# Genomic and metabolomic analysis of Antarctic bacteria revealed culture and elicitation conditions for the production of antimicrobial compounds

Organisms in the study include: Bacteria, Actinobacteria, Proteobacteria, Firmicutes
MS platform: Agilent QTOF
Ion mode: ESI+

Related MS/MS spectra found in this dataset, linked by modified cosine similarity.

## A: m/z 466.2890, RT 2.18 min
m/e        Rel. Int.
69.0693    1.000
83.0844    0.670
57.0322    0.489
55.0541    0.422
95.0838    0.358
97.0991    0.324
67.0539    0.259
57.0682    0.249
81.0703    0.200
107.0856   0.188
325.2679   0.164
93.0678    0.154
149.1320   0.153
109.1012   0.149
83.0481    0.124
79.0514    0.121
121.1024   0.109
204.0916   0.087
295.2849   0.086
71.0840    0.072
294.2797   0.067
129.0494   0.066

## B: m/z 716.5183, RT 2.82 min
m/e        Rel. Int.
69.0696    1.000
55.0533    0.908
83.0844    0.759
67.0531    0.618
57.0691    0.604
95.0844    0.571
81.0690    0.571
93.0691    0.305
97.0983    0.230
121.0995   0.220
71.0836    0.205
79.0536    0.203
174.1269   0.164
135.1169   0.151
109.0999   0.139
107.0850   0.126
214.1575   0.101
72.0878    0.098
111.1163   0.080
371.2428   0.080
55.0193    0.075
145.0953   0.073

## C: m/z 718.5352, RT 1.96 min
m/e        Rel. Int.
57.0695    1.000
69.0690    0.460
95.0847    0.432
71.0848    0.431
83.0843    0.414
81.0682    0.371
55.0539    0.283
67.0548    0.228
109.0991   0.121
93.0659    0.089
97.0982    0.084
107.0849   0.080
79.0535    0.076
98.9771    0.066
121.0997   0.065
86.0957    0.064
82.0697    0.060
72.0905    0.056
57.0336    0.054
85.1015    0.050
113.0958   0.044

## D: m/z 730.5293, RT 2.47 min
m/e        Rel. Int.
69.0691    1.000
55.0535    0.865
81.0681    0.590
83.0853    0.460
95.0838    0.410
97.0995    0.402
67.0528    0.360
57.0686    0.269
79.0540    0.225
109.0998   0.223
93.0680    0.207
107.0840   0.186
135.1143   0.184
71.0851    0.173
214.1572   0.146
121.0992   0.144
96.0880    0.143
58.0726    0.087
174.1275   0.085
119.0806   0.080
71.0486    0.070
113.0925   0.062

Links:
D vs B: delta m/z 14.0110, +CH2
D vs C: delta m/z 11.9941, +C
B vs A: delta m/z 250.2293, +C17H30O

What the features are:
D: Ion C40H77NO8P+, likely [M+H]+ of C40H76NO8P; structure open. Likely class: Glycerophospholipids. (p = 0.94)
B: Ion C39H75NO8P+, likely [M+H]+ of C39H74NO8P; structure open.
C: Composition C39H77NO8P+; not identified further. Likely class: Glycerophospholipids.
A: Composition C22H45NO7P+; not identified further.
